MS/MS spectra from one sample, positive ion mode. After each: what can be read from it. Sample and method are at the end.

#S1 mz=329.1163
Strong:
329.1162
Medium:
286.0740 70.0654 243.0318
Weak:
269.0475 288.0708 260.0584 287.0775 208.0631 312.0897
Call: Likely formula C17H17ClN4O ([M+H]+, ion C17H18ClN4O+). RT = 2.0 min.
Annotated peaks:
  m/z 70.0654 C4H8N+
  m/z 208.0631 C10H11ClN3+
  m/z 243.0318 C13H8ClN2O+ loss of C4H10N2
  m/z 260.0584 C13H11ClN3O+ loss of C4H7N
  m/z 269.0475 C15H10ClN2O+ loss of C2H8N2
  m/z 286.0740 C15H13ClN3O+ loss of C2H5N
  m/z 312.0897 C17H15ClN3O+ loss of NH3
  m/z 329.1162 C17H18ClN4O+ (precursor)

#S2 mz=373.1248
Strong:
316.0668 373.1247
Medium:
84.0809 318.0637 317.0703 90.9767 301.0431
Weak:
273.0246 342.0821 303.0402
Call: Likely formula C19H21ClN4S ([M+H]+, ion C19H22ClN4S+). RT = 3.6 min.
Annotated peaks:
  m/z 84.0809 C5H10N+
  m/z 273.0246 C14H10ClN2S+
  m/z 301.0431 C15H12ClN3S+•
  m/z 316.0668 C16H15ClN3S+ loss of C3H7N
  m/z 342.0821 C18H17ClN3S+ loss of CH5N
  m/z 373.1247 C19H22ClN4S+ (precursor)

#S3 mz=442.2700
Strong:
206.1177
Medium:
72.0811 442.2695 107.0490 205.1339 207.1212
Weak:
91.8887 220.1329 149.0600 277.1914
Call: Likely formula C25H35N3O4 ([M+H]+, ion C25H36N3O4+). RT = 2.6 min.
Possible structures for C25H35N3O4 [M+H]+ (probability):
  NCCCCN(CCCNC(=O)CCc1ccc(O)cc1)C(=O)CCc1ccc(O)cc1 (in silico) (0.17)
  O=C(CCc1ccc(O)cc1)NCCCCNCCCNC(=O)CCc1ccc(O)cc1 (in silico) (0.03)
  something else (0.80)
Annotated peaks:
  m/z 72.0811 C4H10N+
  m/z 107.0490 C7H7O+
  m/z 149.0600 C9H9O2+
  m/z 205.1339 C12H17N2O+
  m/z 206.1177 C12H16NO2+
  m/z 220.1329 C13H18NO2+
  m/z 277.1914 C16H25N2O2+
  m/z 442.2695 C25H36N3O4+ (precursor)

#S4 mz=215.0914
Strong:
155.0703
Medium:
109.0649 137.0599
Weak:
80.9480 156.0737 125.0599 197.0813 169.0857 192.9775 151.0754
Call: Likely formula C10H14O5 ([M+H]+, ion C10H15O5+). RT = 1.3 min.
Annotated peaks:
  m/z 109.0649 C7H9O+
  m/z 125.0599 C7H9O2+ loss of C3H6O3
  m/z 137.0599 C8H9O2+ loss of C2H6O3
  m/z 151.0754 C9H11O2+ loss of CH2O2 + H2O
  m/z 155.0703 C8H11O3+ loss of C2H4O2
  m/z 169.0857 C9H13O3+ loss of CH2O2
  m/z 197.0813 C10H13O4+ loss of H2O

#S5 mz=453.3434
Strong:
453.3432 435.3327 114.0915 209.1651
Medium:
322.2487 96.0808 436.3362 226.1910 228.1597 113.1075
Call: Composition C24H45N4O4+; not identified further. RT = 2.7 min.
Annotated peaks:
  m/z 96.0808 C6H10N+
  m/z 113.1075 C6H13N2+
  m/z 114.0915 C6H12NO+
  m/z 209.1651 C12H21N2O+
  m/z 226.1910 C12H24N3O+
  m/z 228.1597 C12H22NO3+
  m/z 322.2487 C18H32N3O2+
  m/z 435.3327 C24H43N4O3+ loss of H2O
  m/z 453.3432 C24H45N4O4+ (precursor)

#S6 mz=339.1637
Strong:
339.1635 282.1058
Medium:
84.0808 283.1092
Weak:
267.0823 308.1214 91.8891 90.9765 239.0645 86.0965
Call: Likely formula C19H22N4S ([M+H]+, ion C19H23N4S+). Class: Benzodiazepines. RT = 2.8 min.
Possible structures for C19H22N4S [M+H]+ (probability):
  CSc1ccc2c(c1)N=C(N1CCN(C)CC1)c1ccccc1N2 (0.20)
  CSc1ccc2c(c1)C(N1CCN(C)CC1)=Nc1ccccc1N2 (in silico) (0.12)
  something else (0.68)
Annotated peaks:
  m/z 84.0808 C5H10N+
  m/z 282.1058 C16H16N3S+ loss of C3H7N
  m/z 308.1214 C18H18N3S+ loss of CH5N
  m/z 339.1635 C19H23N4S+ (precursor)

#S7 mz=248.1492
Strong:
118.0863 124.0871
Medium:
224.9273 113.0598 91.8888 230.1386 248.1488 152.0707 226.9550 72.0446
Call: Likely formula C11H21NO5 ([M+H]+, ion C11H22NO5+). Class: Carboxylic acids and derivatives. RT = 2.5 min.
Possible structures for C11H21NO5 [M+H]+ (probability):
  CCOC(=O)CCNC(=O)C(O)C(C)(C)CO (0.41)
  something else (0.59)
Annotated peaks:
  m/z 72.0446 C3H6NO+
  m/z 113.0598 C6H9O2+
  m/z 118.0863 C5H12NO2+
  m/z 152.0707 C8H10NO2+ loss of C3H12O3
  m/z 230.1386 C11H20NO4+ loss of H2O
  m/z 248.1488 C11H22NO5+ (precursor)

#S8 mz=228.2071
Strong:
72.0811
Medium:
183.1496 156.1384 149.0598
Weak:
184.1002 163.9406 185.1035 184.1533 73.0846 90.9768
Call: Composition C12H26N3O+; not identified further. RT = 3.2 min.
Annotated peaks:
  m/z 72.0811 C4H10N+
  m/z 156.1384 C9H18NO+ loss of C3H8N2
  m/z 183.1496 C10H19N2O+ loss of C2H7N

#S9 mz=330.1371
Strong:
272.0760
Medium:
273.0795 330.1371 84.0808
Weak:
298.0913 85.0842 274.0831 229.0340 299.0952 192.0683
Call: Not annotated. RT = 3.0 min

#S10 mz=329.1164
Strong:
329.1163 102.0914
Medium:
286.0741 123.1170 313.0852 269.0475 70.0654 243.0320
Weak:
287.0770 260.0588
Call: Likely formula C17H17ClN4O ([M+H]+, ion C17H18ClN4O+). RT = 2.6 min.
Annotated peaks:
  m/z 70.0654 C4H8N+
  m/z 102.0914 C5H12NO+
  m/z 123.1170 C9H15+
  m/z 243.0320 C13H8ClN2O+ loss of C4H10N2
  m/z 260.0588 C13H11ClN3O+ loss of C4H7N
  m/z 269.0475 C15H10ClN2O+ loss of C2H8N2
  m/z 286.0741 C15H13ClN3O+ loss of C2H5N
  m/z 313.0852 C16H14ClN4O+ loss of CH4
  m/z 329.1163 C17H18ClN4O+ (precursor)

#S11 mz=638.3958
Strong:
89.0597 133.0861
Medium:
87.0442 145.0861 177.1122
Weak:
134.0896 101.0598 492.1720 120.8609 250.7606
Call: Likely formula C27H56O15 ([M+NH4]+, ion C27H60NO15+). RT = 2.7 min.
Possible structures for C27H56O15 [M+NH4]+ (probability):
  OCCOCCOCCOCCOCCOCCOCCOCCOCCOCCOCCOCOCCOCCO (0.11)
  OCCOCCOCCOCCOCCOCCOCC(O)COCCOCCOCCOCCOCCOCCO (in silico) (0.10)
  something else (0.79)
Annotated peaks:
  m/z 87.0442 C4H7O2+
  m/z 89.0597 C4H9O2+
  m/z 101.0598 C5H9O2+
  m/z 133.0861 C6H13O3+
  m/z 145.0861 C7H13O3+
  m/z 177.1122 C8H17O4+

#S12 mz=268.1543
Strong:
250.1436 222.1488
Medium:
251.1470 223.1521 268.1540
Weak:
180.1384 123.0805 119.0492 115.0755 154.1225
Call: Likely formula C14H21NO4 ([M+H]+, ion C14H22NO4+). RT = 3.3 min.
Annotated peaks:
  m/z 123.0805 C8H11O+
  m/z 180.1384 C11H18NO+ loss of C3H4O3
  m/z 222.1488 C13H20NO2+ loss of CH2O2
  m/z 250.1436 C14H20NO3+ loss of H2O
  m/z 268.1540 C14H22NO4+ (precursor)

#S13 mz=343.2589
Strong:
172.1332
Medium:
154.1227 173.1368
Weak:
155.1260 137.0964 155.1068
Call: Composition C18H35N2O4+; not identified further. RT = 1.1 min.
Annotated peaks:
  m/z 154.1227 C9H16NO+
  m/z 172.1332 C9H18NO2+

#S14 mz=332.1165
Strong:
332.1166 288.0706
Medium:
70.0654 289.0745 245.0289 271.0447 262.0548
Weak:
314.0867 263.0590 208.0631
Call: No annotation. RT = 2.0 min

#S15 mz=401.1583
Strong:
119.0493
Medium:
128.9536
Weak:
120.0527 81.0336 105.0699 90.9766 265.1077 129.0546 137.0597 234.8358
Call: Likely formula C22H24O7 ([M+H]+, ion C22H25O7+). RT = 4.0 min.
Annotated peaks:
  m/z 81.0336 C5H5O+
  m/z 105.0699 C8H9+
  m/z 119.0493 C8H7O+
  m/z 129.0546 C6H9O3+
  m/z 265.1077 C14H17O5+

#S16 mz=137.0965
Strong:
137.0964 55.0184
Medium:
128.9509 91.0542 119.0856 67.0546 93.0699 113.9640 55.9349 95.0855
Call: Composition C9H13O+; not identified further. Possibly formed in the source. RT = 1.1 min.
Annotated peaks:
  m/z 55.0184 C3H3O+ loss of C6H10
  m/z 67.0546 C5H7+ loss of C4H6O
  m/z 91.0542 C7H7+ loss of C2H6O
  m/z 93.0699 C7H9+ loss of C2H4O
  m/z 95.0855 C7H11+ loss of C2H2O
  m/z 119.0856 C9H11+ loss of H2O
  m/z 137.0964 C9H13O+ (precursor)

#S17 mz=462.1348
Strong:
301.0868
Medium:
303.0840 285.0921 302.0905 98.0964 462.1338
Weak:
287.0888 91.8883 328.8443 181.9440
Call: Unassigned. RT = 3.4 min

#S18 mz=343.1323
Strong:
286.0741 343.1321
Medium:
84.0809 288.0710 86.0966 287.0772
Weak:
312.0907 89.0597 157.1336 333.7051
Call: Likely formula C18H19ClN4O ([M+H]+, ion C18H20ClN4O+). Class: Benzodiazepines. RT = 2.7 min.
Annotated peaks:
  m/z 84.0809 C5H10N+
  m/z 86.0966 C5H12N+
  m/z 286.0741 C15H13ClN3O+ loss of C3H7N
  m/z 312.0907 C17H15ClN3O+ loss of CH5N
  m/z 343.1321 C18H20ClN4O+ (precursor)

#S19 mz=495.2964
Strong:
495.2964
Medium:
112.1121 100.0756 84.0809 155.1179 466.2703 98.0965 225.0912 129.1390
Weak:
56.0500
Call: Likely formula C28H38N4O4 ([M+H]+, ion C28H39N4O4+). RT = 2.3 min.
Possible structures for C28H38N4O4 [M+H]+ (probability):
  O=C1CC2NCCCNCCCCN(CCCN1)C(=O)CCc1ccc(O)c(c1)Oc1ccc2cc1 (in silico) (0.17)
  O=C1CC2NCCCNCCCCN(CCCN1)C(=O)C(Cc1ccc(O)cc1)c1cc2ccc1O (in silico) (0.03)
  something else (0.80)
Annotated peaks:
  m/z 56.0500 C3H6N+
  m/z 84.0809 C5H10N+
  m/z 98.0965 C6H12N+
  m/z 100.0756 C5H10NO+
  m/z 112.1121 C7H14N+
  m/z 129.1390 C7H17N2+
  m/z 155.1179 C8H15N2O+
  m/z 225.0912 C15H13O2+
  m/z 466.2703 C27H36N3O4+ loss of CH3N
  m/z 495.2964 C28H39N4O4+ (precursor)

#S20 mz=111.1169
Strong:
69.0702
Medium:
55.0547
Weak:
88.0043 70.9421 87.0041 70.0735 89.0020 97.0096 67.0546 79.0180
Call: Composition C8H15+; not identified further. RT = 2.2 min.
Annotated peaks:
  m/z 55.0547 C4H7+ loss of C4H8
  m/z 67.0546 C5H7+ loss of C3H8
  m/z 69.0702 C5H9+ loss of C3H6

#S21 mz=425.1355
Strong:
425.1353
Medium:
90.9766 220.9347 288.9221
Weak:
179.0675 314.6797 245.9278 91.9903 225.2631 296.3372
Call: No annotation. RT = 4.4 min

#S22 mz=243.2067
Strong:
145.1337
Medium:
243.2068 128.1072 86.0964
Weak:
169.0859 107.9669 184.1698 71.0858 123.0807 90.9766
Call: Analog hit: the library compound | CCC(=O)NCCCCCNC(C)=O | [M+H]+ | delta +42.0470 | +C3H6. 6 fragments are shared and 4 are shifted. Formula C13H26N2O2, [M+H]+. The formula is firmer than the structure. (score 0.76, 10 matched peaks). RT = 3.1 min.
Annotated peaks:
  m/z 86.0964 C5H12N+
  m/z 128.1072 C7H14NO+
  m/z 145.1337 C7H17N2O+ loss of C6H10O
  m/z 184.1698 C11H22NO+ loss of C2H5NO
  m/z 243.2068 C13H27N2O2+ (precursor)

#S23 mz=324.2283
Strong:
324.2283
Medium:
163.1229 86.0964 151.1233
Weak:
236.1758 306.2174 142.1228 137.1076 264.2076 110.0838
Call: Likely formula C17H29N3O3 ([M+H]+, ion C17H30N3O3+). RT = 2.2 min.
Annotated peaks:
  m/z 86.0964 C5H12N+
  m/z 137.1076 C8H13N2+
  m/z 142.1228 C8H16NO+
  m/z 151.1233 C9H15N2+
  m/z 163.1229 C10H15N2+
  m/z 236.1758 C13H22N3O+ loss of C4H8O2
  m/z 264.2076 C15H26N3O+ loss of C2H4O2
  m/z 306.2174 C17H28N3O2+ loss of H2O
  m/z 324.2283 C17H30N3O3+ (precursor)

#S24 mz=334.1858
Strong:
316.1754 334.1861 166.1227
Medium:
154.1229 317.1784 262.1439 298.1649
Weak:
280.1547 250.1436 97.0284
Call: Likely formula C15H27NO7 ([M+H]+, ion C15H28NO7+). RT = 1.0 min.
Annotated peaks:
  m/z 97.0284 C5H5O2+
  m/z 154.1229 C9H16NO+
  m/z 166.1227 C10H16NO+
  m/z 250.1436 C14H20NO3+ loss of CH8O4
  m/z 262.1439 C15H20NO3+ loss of H8O4
  m/z 280.1547 C15H22NO4+ loss of 3 H2O
  m/z 298.1649 C15H24NO5+ loss of 2 H2O
  m/z 316.1754 C15H26NO6+ loss of H2O
  m/z 334.1861 C15H28NO7+ (precursor)

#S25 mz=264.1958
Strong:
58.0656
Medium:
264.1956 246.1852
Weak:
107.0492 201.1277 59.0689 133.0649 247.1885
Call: Neutral formula C16H25NO2 ([M+H]+); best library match Desvenlafaxine, SMILES CN(C)CC(c1ccc(O)cc1)C1(O)CCCCC1. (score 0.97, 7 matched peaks). RT = 2.5 min.
Annotated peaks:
  m/z 58.0656 C3H8N+ dimethyliminium
  m/z 107.0492 C7H7O+
  m/z 133.0649 C9H9O+
  m/z 201.1277 C14H17O+ loss of C2H9NO
  m/z 246.1852 C16H24NO+ loss of H2O
  m/z 264.1956 C16H26NO2+ (precursor)

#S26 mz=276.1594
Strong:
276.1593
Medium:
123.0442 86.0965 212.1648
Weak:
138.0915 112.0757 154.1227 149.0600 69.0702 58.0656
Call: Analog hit: Piperanine | O=C(C=CCCc1ccc2c(c1)OCO2)N1CCCCC1 | [M+H]+ | delta -12.0000 | -C. (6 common, 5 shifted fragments) Ion C16H22NO3+, neutral C16H21NO3. The link is tentative. RT = 3.6 min.
Annotated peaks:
  m/z 69.0702 C5H9+
  m/z 86.0965 C5H12N+
  m/z 112.0757 C6H10NO+
  m/z 123.0442 C7H7O2+
  m/z 138.0915 C8H12NO+
  m/z 149.0600 C9H9O2+
  m/z 154.1227 C9H16NO+
  m/z 276.1593 C16H22NO3+ (precursor)

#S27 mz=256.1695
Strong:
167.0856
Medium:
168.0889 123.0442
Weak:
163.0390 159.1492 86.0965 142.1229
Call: Composition C17H22NO+; not identified further. RT = 3.4 min.
Annotated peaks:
  m/z 167.0856 C13H11+ loss of C4H11NO

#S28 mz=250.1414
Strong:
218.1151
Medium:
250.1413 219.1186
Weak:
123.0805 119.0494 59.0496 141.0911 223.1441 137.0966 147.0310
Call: Composition C12H21NNaO3+; not identified further. This ion alone may not settle the call. RT = 3.2 min.
Annotated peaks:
  m/z 59.0496 C3H7O+
  m/z 119.0494 C8H7O+
  m/z 123.0805 C8H11O+
  m/z 141.0911 C8H13O2+
  m/z 218.1151 C11H17NNaO2+ loss of CH4O
  m/z 250.1413 C12H21NNaO3+ (precursor)

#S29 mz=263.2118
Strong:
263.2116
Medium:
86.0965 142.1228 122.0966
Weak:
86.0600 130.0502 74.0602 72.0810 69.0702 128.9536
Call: Composition C16H27N2O+; not identified further. RT = 2.0 min.
Annotated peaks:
  m/z 69.0702 C5H9+
  m/z 72.0810 C4H10N+
  m/z 74.0602 C3H8NO+
  m/z 86.0600 C4H8NO+
  m/z 86.0965 C5H12N+
  m/z 122.0966 C8H12N+
  m/z 142.1228 C8H16NO+
  m/z 263.2116 C16H27N2O+ (precursor)

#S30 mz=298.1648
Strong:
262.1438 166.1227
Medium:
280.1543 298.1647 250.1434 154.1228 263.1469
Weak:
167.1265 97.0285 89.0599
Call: Composition C15H24NO5+; not identified further. RT = 2.7 min.
Annotated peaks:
  m/z 89.0599 C4H9O2+
  m/z 97.0285 C5H5O2+
  m/z 154.1228 C9H16NO+
  m/z 166.1227 C10H16NO+
  m/z 250.1434 C14H20NO3+ loss of CH4O2
  m/z 262.1438 C15H20NO3+ loss of 2 H2O
  m/z 280.1543 C15H22NO4+ loss of H2O
  m/z 298.1647 C15H24NO5+ (precursor)

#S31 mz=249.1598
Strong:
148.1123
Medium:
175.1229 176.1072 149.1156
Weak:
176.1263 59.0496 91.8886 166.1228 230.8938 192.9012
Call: Composition C14H21N2O2+; not identified further. RT = 2.9 min.
Annotated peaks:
  m/z 59.0496 C3H7O+
  m/z 148.1123 C10H14N+
  m/z 166.1228 C10H16NO+ loss of C4H5NO
  m/z 175.1229 C11H15N2+ loss of C3H6O2
  m/z 176.1072 C11H14NO+ loss of C3H7NO

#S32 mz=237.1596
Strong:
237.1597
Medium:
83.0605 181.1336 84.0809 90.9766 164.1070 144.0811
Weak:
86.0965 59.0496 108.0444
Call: Composition C13H21N2O2+; not identified further. RT = 2.4 min.
Annotated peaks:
  m/z 59.0496 C3H7O+
  m/z 83.0605 C4H7N2+
  m/z 84.0809 C5H10N+
  m/z 86.0965 C5H12N+
  m/z 108.0444 C6H6NO+
  m/z 144.0811 C10H10N+ loss of C3H11NO2
  m/z 164.1070 C10H14NO+ loss of C3H7NO
  m/z 181.1336 C10H17N2O+ loss of C3H4O
  m/z 237.1597 C13H21N2O2+ (precursor)

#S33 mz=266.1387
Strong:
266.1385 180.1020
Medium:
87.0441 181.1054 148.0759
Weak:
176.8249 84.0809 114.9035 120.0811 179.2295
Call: Composition C14H20NO4+; not identified further. RT = 1.6 min.
Annotated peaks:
  m/z 84.0809 C5H10N+
  m/z 87.0441 C4H7O2+
  m/z 120.0811 C8H10N+
  m/z 148.0759 C9H10NO+
  m/z 180.1020 C10H14NO2+ loss of C4H6O2
  m/z 266.1385 C14H20NO4+ (precursor)

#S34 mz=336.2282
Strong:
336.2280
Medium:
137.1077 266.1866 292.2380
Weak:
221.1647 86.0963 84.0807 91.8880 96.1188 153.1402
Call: Likely formula C18H29N3O3 ([M+H]+, ion C18H30N3O3+). RT = 2.2 min.
Annotated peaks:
  m/z 84.0807 C5H10N+
  m/z 86.0963 C5H12N+
  m/z 137.1077 C8H13N2+
  m/z 221.1647 C13H21N2O+
  m/z 266.1866 C14H24N3O2+ loss of C4H6O
  m/z 292.2380 C17H30N3O+ loss of CO2
  m/z 336.2280 C18H30N3O3+ (precursor)

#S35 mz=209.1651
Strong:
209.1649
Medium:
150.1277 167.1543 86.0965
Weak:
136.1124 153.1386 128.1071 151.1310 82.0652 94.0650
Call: Likely formula C12H20N2O ([M+H]+, ion C12H21N2O+). RT = 3.6 min.
Annotated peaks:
  m/z 82.0652 C5H8N+
  m/z 86.0965 C5H12N+
  m/z 94.0650 C6H8N+
  m/z 128.1071 C7H14NO+ loss of C5H7N
  m/z 136.1124 C9H14N+ loss of C3H7NO
  m/z 150.1277 C10H16N+ loss of C2H5NO
  m/z 153.1386 C9H17N2+ loss of C3H4O
  m/z 167.1543 C10H19N2+ loss of C2H2O
  m/z 209.1649 C12H21N2O+ (precursor)

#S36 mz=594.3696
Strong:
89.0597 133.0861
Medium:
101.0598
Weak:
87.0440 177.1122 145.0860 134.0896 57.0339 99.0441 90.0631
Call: Likely formula C25H52O14 ([M+NH4]+, ion C25H56NO14+). RT = 2.6 min.
Possible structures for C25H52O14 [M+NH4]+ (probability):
  OCCOCCOCCOCCOCCOCCOCC(O)COCCOCCOCCOCCOCCO (in silico) (0.07)
  OCCOCCOCCOCCOCCOCCOCCOCCOCCOCCOCCOCC(O)CO (in silico) (0.05)
  COC(O)COCCOCCOCCOCCOCCOCCOCCOCCOCCOCCOCCO (0.04)
  OCCOCCOCCOCCOCCOCCOCCOCC(O)COCCOCCOCCOCCO (in silico) (0.03)
  something else (0.81)
Annotated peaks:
  m/z 57.0339 C3H5O+
  m/z 87.0440 C4H7O2+
  m/z 89.0597 C4H9O2+
  m/z 101.0598 C5H9O2+
  m/z 133.0861 C6H13O3+
  m/z 145.0860 C7H13O3+
  m/z 177.1122 C8H17O4+

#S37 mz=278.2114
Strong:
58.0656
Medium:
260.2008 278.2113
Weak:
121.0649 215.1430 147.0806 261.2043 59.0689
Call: Putatively Venlafaxine (C17H27NO2, [M+H]+): COc1ccc(C(CN(C)C)C2(O)CCCCC2)cc1 The spectrum does not separate it from Zenidolol (Cc1ccc(OCC(O)C(C)NC(C)C)c2c1CCC2). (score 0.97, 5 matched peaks). RT = 3.0 min.
Annotated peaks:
  m/z 58.0656 C3H8N+
  m/z 121.0649 C8H9O+
  m/z 147.0806 C10H11O+
  m/z 215.1430 C15H19O+ loss of C2H9NO
  m/z 260.2008 C17H26NO+ loss of H2O
  m/z 278.2113 C17H28NO2+ (precursor)

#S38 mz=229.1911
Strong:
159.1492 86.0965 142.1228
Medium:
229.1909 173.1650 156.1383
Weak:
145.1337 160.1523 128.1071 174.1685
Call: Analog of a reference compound (CCC(=O)NCCCCCNC(C)=O); mass difference +28.0313, +C2H4. (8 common, 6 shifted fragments) That gives C12H24N2O2 ([M+H]+). Treat the relationship as a lead only. RT = 2.6 min.
Annotated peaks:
  m/z 86.0965 C5H12N+
  m/z 128.1071 C7H14NO+
  m/z 142.1228 C8H16NO+ loss of C4H9NO
  m/z 145.1337 C7H17N2O+ loss of C5H8O
  m/z 156.1383 C9H18NO+ loss of C3H7NO
  m/z 159.1492 C8H19N2O+ loss of C4H6O
  m/z 173.1650 C9H21N2O+ loss of C3H4O
  m/z 229.1909 C12H25N2O2+ (precursor)

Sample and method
Species: Homo sapiens
Acquired on: Q Exactive
Clinical group: schizophrenia
Material: stool
Method: positive mode, Q Exactive
Data set: Schizophrenia and aging study
Keywords: Metabolomics, Stool, LC/MS
